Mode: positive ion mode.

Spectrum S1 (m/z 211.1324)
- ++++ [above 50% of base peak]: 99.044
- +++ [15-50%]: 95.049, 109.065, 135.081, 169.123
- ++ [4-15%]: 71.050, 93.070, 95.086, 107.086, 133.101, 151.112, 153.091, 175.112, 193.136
Main product ions: 169.123 C10H17O2+, 135.081 C9H11O+, 109.065 C7H9O+, 99.044 C5H7O2+, 95.049 C6H7O+, 71.050 C4H7O+. The ion is C12H19O3+. (p = 1.00). RT = 1.8 min

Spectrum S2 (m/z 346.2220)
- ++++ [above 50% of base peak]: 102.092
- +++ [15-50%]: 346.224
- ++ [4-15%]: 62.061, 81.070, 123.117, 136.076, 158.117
Likely formula C17H31NO6 ([M+H]+, ion C17H32NO6+). (p = 0.95). RT = 1.2 min.
Possible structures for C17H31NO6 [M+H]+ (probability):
- CC1(C)CC(OC(=O)CCC(=O)OCCO)CC(C)(C)N1CCO (in silico), p=16%
- CC1(C)CC(OCCOC(=O)CCC(=O)O)CC(C)(C)N1CCO (in silico), p=5%
- something else, p=79%

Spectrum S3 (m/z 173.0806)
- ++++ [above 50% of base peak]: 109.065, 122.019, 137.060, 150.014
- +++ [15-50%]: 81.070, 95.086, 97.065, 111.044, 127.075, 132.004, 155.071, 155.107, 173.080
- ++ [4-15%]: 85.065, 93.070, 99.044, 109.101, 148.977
Main product ions: 137.060 C8H9O2+, 109.065 C7H9O+. The ion is C8H13O4+. (p = 0.99). RT = 1.3 min

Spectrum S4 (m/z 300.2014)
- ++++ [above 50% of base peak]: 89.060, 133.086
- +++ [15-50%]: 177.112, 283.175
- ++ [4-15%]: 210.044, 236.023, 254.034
Hexaethylene glycol, OCCOCCOCCOCCOCCOCCO; C12H26O7, [M+NH4]+. No standard was run. (p = 0.94). RT = 1.5 min.
Possible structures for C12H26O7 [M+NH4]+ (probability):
- Hexaethylene glycol, OCCOCCOCCOCCOCCOCCO, p=94%
- something else, p=6%

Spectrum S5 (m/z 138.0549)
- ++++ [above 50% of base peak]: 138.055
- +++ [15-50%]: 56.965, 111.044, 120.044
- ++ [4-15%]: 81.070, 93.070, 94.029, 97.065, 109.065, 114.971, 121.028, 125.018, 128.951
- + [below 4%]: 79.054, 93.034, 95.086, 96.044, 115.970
Fragments: 121.028 C7H5O2+, 120.044 C7H6NO+, 111.044 C6H7O2+, 94.029 C5H4NO+. The ion is C7H8NO2+. (p = 0.99). RT = 1.3 min

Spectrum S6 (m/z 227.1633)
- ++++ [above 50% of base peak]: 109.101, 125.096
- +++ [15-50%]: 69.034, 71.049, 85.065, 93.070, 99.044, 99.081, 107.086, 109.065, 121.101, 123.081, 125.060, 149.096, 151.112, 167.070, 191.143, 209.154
Fragment formulas: 151.112 C10H15O+, 109.101 C8H13+. Likely formula C13H22O3 ([M+H]+, ion C13H23O3+). (p = 0.99). RT = 1.6 min

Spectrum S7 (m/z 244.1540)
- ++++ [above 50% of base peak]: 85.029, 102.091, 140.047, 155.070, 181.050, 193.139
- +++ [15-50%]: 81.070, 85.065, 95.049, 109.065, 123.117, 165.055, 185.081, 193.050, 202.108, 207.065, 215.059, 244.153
The ion is C12H22NO4+. (p = 0.98). RT = 1.2 min

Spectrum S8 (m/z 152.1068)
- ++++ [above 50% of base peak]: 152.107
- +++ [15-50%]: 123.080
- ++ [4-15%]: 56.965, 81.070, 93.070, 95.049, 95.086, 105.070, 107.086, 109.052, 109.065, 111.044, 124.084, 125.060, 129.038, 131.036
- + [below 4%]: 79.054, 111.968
Likely formula C9H13NO ([M+H]+, ion C9H14NO+). (p = 0.95). RT = 1.6 min

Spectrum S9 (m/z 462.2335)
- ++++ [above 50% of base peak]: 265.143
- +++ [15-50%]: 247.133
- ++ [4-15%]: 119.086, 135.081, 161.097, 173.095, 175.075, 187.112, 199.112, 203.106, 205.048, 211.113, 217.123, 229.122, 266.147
Likely formula C21H32O10 ([M+NH4]+, ion C21H36NO10+). Class: Prenol lipids. (p = 0.98). RT = 1.6 min.
Possible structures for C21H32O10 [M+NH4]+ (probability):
- dihydrophaseic acid 4-O-glucoside, CC(C=CC1(O)C2(C)COC1(C)CC(OC1OC(CO)C(O)C(O)C1O)C2)=CC(=O)O, p=27%
- CC1C2(OC3OC(CO)C(O)C(O)C3O)CC34CC(=O)OC3(CC(O)C4C)C1(C)CO2, p=5%
- something else, p=68%

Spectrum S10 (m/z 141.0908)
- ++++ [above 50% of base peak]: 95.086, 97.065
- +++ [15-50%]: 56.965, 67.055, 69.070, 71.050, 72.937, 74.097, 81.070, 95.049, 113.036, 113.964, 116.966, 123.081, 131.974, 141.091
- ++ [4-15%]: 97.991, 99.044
Main product ions: 97.065 C6H9O+, 95.086 C7H11+, 81.070 C6H9+. The ion is C8H13O2+. (p = 0.99). RT = 1.8 min

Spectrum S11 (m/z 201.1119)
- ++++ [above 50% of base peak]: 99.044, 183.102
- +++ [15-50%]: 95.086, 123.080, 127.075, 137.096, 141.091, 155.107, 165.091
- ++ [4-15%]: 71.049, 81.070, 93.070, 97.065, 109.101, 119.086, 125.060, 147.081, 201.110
Likely formula C10H16O4 ([M+H]+, ion C10H17O4+). (p = 0.91). RT = 1.5 min.
Possible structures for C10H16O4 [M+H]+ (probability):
- 6,9-dioxo-decanoic acid, CC(=O)CCC(=O)CCCCC(=O)O, p=31%
- something else, p=69%

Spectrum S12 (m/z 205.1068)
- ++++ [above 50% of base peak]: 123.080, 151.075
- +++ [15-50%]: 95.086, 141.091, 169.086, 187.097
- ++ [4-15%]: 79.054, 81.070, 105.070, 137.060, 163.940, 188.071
Main product ions: 187.097 C9H15O4+, 169.086 C9H13O3+, 151.075 C9H11O2+, 141.091 C8H13O2+, 95.086 C7H11+, 81.070 C6H9+. Level 3: related to the [M+H]+ ion of Hydroxysebacic acid, O=C(O)CCCCCCC(O)CC(=O)O, with -CH2 (-14.0157 Da). Ion C9H17O5+, neutral C9H16O5. The formula is firmer than the structure. RT = 1.5 min

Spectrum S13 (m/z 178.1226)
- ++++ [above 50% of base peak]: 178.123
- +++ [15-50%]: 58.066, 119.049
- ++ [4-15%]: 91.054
The ion is C11H16NO+. Class: Benzene and substituted derivatives. (p = 1.00). RT = 1.5 min.
Possible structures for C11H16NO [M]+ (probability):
- (3-formylphenyl)methyl-trimethylazanium, C[N+](C)(C)Cc1cccc(C=O)c1, p=31%
- (2-formylphenyl)methyl-trimethylazanium, C[N+](C)(C)Cc1ccccc1C=O, p=27%
- trimethyl(phenacyl)azanium, C[N+](C)(C)CC(=O)c1ccccc1, p=16%
- (4-formylphenyl)methyl-trimethylazanium, C[N+](C)(C)Cc1ccc(C=O)cc1, p=4%
- something else, p=22%

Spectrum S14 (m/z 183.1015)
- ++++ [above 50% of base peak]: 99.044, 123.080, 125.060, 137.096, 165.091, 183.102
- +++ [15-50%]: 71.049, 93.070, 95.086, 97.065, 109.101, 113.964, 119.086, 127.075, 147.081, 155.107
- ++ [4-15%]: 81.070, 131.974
Fragment formulas: 165.091 C10H13O2+, 137.096 C9H13O+, 125.060 C7H9O2+, 99.044 C5H7O2+, 97.065 C6H9O+, 93.070 C7H9+. The ion is C10H15O3+. (p = 1.00). RT = 1.6 min

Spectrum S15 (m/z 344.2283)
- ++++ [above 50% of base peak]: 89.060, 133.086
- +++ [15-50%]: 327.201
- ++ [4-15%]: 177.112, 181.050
heptaethylene glycol, OCCOCCOCCOCCOCCOCCOCCO; C14H30O8, [M+NH4]+. No standard was run. (p = 0.95). RT = 1.8 min.
Possible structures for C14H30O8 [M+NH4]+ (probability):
- heptaethylene glycol, OCCOCCOCCOCCOCCOCCOCCO, p=95%
- something else, p=5%

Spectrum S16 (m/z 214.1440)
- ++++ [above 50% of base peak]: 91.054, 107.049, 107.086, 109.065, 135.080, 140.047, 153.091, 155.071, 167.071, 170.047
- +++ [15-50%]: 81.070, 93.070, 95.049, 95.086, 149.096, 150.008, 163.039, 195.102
Likely formula C11H16O3 ([M+NH4]+, ion C11H20NO3+). (p = 0.96). RT = 1.7 min

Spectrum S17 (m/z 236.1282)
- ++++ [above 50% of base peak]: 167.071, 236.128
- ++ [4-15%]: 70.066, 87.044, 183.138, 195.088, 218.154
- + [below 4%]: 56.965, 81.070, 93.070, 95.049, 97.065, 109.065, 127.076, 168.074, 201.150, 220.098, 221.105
Main product ions: 167.071 C9H11O3+, 87.044 C4H7O2+, 81.070 C6H9+, 70.066 C4H8N+. The ion is C13H18NO3+. (p = 0.98). RT = 1.7 min

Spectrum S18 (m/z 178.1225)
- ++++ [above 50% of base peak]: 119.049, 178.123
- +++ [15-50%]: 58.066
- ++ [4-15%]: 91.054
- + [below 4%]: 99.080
Main product ions: 119.049 C8H7O+, 99.080 C6H11O+, 91.054 C7H7+, 58.066 C3H8N+. The ion is C11H16NO+. (p = 1.00). RT = 1.1 min.
Possible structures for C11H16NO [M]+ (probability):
- (3-formylphenyl)methyl-trimethylazanium, C[N+](C)(C)Cc1cccc(C=O)c1, p=15%
- (2-formylphenyl)methyl-trimethylazanium, C[N+](C)(C)Cc1ccccc1C=O, p=15%
- trimethyl(phenacyl)azanium, C[N+](C)(C)CC(=O)c1ccccc1, p=15%
- (4-formylphenyl)methyl-trimethylazanium, C[N+](C)(C)Cc1ccc(C=O)cc1, p=4%
- something else, p=51%

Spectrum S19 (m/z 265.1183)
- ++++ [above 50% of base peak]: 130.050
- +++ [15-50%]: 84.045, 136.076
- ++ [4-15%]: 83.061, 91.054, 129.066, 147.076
[M+H]+, C13H16N2O4, NC(=O)CCC(NC(=O)Cc1ccccc1)C(=O)O, Phenylacetylglutamine [level 2]. Class: Carboxylic acids and derivatives. RT = 1.6 min

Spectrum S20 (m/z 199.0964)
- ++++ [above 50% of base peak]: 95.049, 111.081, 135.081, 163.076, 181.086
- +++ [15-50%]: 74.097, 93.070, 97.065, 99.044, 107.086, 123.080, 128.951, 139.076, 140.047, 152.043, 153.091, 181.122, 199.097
Likely formula C10H14O4 ([M+H]+, ion C10H15O4+). (p = 0.83). RT = 1.8 min

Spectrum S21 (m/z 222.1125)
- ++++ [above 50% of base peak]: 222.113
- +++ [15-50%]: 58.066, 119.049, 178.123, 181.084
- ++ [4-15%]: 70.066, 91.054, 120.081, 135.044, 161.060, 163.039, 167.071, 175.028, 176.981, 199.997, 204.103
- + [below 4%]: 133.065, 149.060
The ion is C12H16NO3+. (p = 0.99). RT = 1.2 min

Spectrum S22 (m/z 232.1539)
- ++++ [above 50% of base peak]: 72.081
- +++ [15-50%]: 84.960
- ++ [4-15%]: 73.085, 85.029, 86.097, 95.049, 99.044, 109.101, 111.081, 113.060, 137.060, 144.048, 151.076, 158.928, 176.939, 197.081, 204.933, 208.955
The ion is C11H22NO4+. (p = 1.00). RT = 1.3 min

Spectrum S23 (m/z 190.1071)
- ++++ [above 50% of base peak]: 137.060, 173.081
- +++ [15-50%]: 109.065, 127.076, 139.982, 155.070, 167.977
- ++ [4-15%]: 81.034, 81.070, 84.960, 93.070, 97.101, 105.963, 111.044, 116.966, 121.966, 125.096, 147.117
Likely formula C8H12O4 ([M+NH4]+, ion C8H16NO4+). (p = 0.94). RT = 1.2 min

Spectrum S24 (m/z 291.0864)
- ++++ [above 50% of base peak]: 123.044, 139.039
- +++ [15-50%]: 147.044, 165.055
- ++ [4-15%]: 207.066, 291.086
Fragment formulas: 165.055 C9H9O3+, 147.044 C9H7O2+, 139.039 C7H7O3+, 123.044 C7H7O2+. C15H14O6, seen as [M+H]+. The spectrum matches epicatechin, Oc1cc(O)c2c(c1)OC(c1ccc(O)c(O)c1)C(O)C2 (MSI level 2). Alternative with the same formula: 3`,4,4`,5,7-Pentahydroxyflavan (Oc1cc(O)c2c(c1)OC(c1ccc(O)c(O)c1)CC2O). RT = 1.7 min

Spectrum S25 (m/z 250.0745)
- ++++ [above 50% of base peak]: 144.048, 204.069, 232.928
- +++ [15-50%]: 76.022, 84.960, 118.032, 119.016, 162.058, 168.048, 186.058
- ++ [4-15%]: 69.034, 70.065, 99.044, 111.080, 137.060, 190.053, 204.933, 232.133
Main product ions: 204.069 C8H14NO3S+, 162.058 C6H12NO2S+, 144.048 C6H10NOS+, 119.016 C4H7O2S+. Likely formula C9H15NO5S ([M+H]+, ion C9H16NO5S+). Class: Carboxylic acids and derivatives. (p = 0.96). RT = 1.4 min.
Possible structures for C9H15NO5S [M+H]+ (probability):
- CC(=O)NC(CSCC(C)C(=O)O)C(=O)O, p=19%
- 3-[(2R)-2-acetamido-2-carboxyethyl]sulfanylbutanoic acid, CC(=O)NC(CSC(C)CC(=O)O)C(=O)O, p=12%
- something else, p=69%

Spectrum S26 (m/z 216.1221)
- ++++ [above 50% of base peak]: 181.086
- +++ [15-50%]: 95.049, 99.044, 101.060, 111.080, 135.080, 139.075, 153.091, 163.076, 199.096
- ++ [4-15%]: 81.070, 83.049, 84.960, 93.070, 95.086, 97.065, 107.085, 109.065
Fragments: 181.086 C10H13O3+, 99.044 C5H7O2+. Likely formula C10H14O4 ([M+NH4]+, ion C10H18NO4+). (p = 0.97). RT = 1.2 min.
Possible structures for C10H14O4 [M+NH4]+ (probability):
- 1-(2-methyl-5-oxooxolan-2-yl)pentane-1,4-dione, CC(=O)CCC(=O)C1(C)CCC(=O)O1, p=23%
- CC1C2OC3(C)CC(=O)C1CC3(O)O2, p=3%
- something else, p=74%

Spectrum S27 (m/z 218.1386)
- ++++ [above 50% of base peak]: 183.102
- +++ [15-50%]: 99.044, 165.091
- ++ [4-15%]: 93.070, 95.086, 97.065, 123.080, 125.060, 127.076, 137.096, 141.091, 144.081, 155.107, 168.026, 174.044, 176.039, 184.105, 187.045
The ion is C10H20NO4+. (p = 1.00). RT = 1.7 min

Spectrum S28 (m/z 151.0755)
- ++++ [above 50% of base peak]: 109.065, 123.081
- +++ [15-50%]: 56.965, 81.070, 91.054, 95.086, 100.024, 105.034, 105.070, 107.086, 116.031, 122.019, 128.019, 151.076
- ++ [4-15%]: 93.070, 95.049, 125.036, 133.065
Fragments: 109.065 C7H9O+, 105.070 C8H9+, 105.034 C7H5O+, 95.086 C7H11+, 91.054 C7H7+, 81.070 C6H9+. The ion is C9H11O2+. May be an in-source fragment. (p = 0.99). RT = 1.7 min

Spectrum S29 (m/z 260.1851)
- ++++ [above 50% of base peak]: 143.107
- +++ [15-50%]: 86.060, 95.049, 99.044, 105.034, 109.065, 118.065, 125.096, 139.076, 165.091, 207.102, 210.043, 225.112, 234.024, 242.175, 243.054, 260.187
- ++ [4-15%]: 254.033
Assigned ions: 242.175 C13H24NO3+, 143.107 C8H15O2+, 99.044 C5H7O2+, 95.049 C6H7O+. The ion is C13H26NO4+. (p = 0.99). RT = 1.6 min

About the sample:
Organism or sample type: Homo sapiens
Mass spectrometer: Q Exactive
Clinical group: healthy
Method: C18 positive ESI, Q Exactive
Material: vagina
Extract: ethanol-water (9:1)
Project: Amerindians UrbanizationGradient
Repository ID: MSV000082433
